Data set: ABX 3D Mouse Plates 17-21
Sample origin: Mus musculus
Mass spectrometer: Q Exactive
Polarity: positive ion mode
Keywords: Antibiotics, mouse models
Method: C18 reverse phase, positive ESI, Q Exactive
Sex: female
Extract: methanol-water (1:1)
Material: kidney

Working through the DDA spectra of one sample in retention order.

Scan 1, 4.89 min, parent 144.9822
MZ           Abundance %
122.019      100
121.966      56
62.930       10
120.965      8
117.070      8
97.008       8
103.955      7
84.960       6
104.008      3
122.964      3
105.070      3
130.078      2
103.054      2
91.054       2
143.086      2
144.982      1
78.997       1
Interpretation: Not annotated.

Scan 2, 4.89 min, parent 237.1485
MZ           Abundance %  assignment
237.148      100          precursor
109.065      83           C7H9O+ (C7H12O2 lost)
213.923      44
183.912      26
95.049       23           C6H7O+ (C8H14O2 lost)
81.070       21           C6H9+ (C8H12O3 lost)
93.070       21           C7H9+ (C7H12O3 lost)
55.935       19
107.049      12           C7H7O+ (C7H14O2 lost)
95.085       12           C7H11+ (C7H10O3 lost)
163.112      12           C11H15O+ (C3H6O2 lost)
135.080      9            C9H11O+ (C5H10O2 lost)
79.054       8            C6H7+ (C8H14O3 lost)
67.055       8            C5H7+ (C9H14O3 lost)
219.138      7            C14H19O2+ (H2O lost)
71.086       7            C5H11+ (C9H10O3 lost)
123.080      7            C8H11O+ (C6H10O2 lost)
69.070       7            C5H9+ (C9H12O3 lost)
121.101      6            C9H13+ (C5H8O3 lost)
131.086      6            C10H11+ (C4H10O3 lost)
105.069      6            C8H9+ (C6H12O3 lost)
142.029      5
55.064       4
57.034       4            C3H5O+ (C11H16O2 lost)
85.065       4            C5H9O+ (C9H12O2 lost)
Interpretation: Ion formula C14H21O3+; adduct and structure open. (p = 1.00)

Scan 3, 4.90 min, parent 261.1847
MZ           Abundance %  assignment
261.185      100          precursor
133.101      31           C10H13+ (C7H12O2 lost)
119.086      29           C9H11+ (C8H14O2 lost)
81.070       21           C6H9+ (C11H16O2 lost)
145.102      21           C11H13+ (C6H12O2 lost)
237.909      18
105.070      12           C8H9+ (C9H16O2 lost)
243.175      12           C17H23O+ (H2O lost)
107.086      12           C8H11+ (C9H14O2 lost)
67.055       11           C5H7+ (C12H18O2 lost)
91.054       11           C7H7+ (C10H18O2 lost)
131.086      11           C10H11+ (C7H14O2 lost)
107.049      9            C7H7O+ (C10H18O lost)
93.070       9            C7H9+ (C10H16O2 lost)
147.117      9            C11H15+ (C6H10O2 lost)
171.116      8            C13H15+ (C4H10O2 lost)
79.055       7            C6H7+ (C11H18O2 lost)
163.076      7            C10H11O2+ (C7H14 lost)
159.117      7            C12H15+ (C5H10O2 lost)
187.076      6
225.166      6
169.102      6
83.086       6            C6H11+ (C11H14O2 lost)
95.086       6            C7H11+ (C10H14O2 lost)
147.081      6            C10H11O+ (C7H14O lost)
84.960       6
135.080      5            C9H11O+ (C8H14O lost)
184.871      5
Interpretation: Ion formula C17H25O2+; adduct and structure open. (p = 0.98)

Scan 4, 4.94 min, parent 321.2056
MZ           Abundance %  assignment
289.180      100          C18H25O3+ (CH4O lost)
321.207      46           precursor
191.107      26           C12H15O2+ (C7H14O2 lost)
125.096      22           C8H13O+ (C11H16O3 lost)
163.112      13           C11H15O+ (C8H14O3 lost)
107.085      12           C8H11+
163.075      11           C10H11O2+ (C9H18O2 lost)
271.168      11           C18H23O2+ (CH6O2 lost)
123.080      10           C8H11O+ (C11H18O3 lost)
67.055       10           C5H7+
81.070       10           C6H9+
83.086       10           C6H11+
55.055       9            C4H7+
159.081      9            C11H11O+ (C8H18O3 lost)
131.086      9            C10H11+ (C9H18O4 lost)
261.184      9            C17H25O2+ (C2H4O2 lost)
93.070       9            C7H9+
161.096      9            C11H13O+ (C8H16O3 lost)
173.096      8            C12H13O+ (C7H16O3 lost)
135.080      8            C9H11O+ (C10H18O3 lost)
79.054       8            C6H7+
137.096      7            C9H13O+ (C10H16O3 lost)
69.070       7            C5H9+
133.101      7            C10H13+ (C9H16O4 lost)
151.076      7            C9H11O2+ (C10H18O2 lost)
203.127      7            C10H19O4+ (C9H10 lost)
121.064      6            C8H9O+
92.974       6
Interpretation: Ion C19H29O4+, likely [M+H]+ of C19H28O4; structure open. (p = 0.87).
Chance of each structure for C19H28O4 [M+H]+: CCC1=C(C=CC(=O)CCCCCCCC(=O)OC)CCC1=O 0.39; CCC(=O)C=CC1=C(CCCCCCCC(=O)OC)C(=O)CC1 0.04; CCC=CC=C1C(=O)C=CC1(O)CCCCCCCC(=O)OC 0.04; something else 0.53

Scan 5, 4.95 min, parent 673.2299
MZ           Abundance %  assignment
138.055      100          C7H8NO2+
168.066      41           C8H10NO3+
204.087      22           C8H14NO5+
290.087      20           C11H16NO8+
186.076      17           C8H12NO4+
126.055      13           C6H8NO2+
86.097       8            C5H12N+
121.029      8            C7H5O2+
84.081       5            C5H10N+
197.046      5
167.034      5            C8H7O4+
184.073      4
596.515      4
70.065       4
215.056      4
56.990       3
68.905       3
Interpretation: Ion formula C25H41N2O19+; adduct and structure open. Likely class: Organooxygen compounds. (p = 1.00).
Chance of each structure for C25H42N2O20 [M+H-H2O]+: beta-Neup5Gc-(2->6)-Galp-(1->4)-GlcpNAc, CC(=O)NC1C(O)OC(CO)C(OC2OC(COC3(C(=O)O)CC(O)C(NC(=O)CO)C(C(O)C(O)CO)O3)C(O)C(O)C2O)C1O 0.09; alpha-Neup5Gc-(2->3)-Galp-(1->4)-GlcNAcp, CC(=O)NC1C(O)OC(CO)C(OC2OC(CO)C(O)C(OC3(C(=O)O)CC(O)C(NC(=O)CO)C(C(O)C(O)CO)O3)C2O)C1O 0.04; something else 0.87
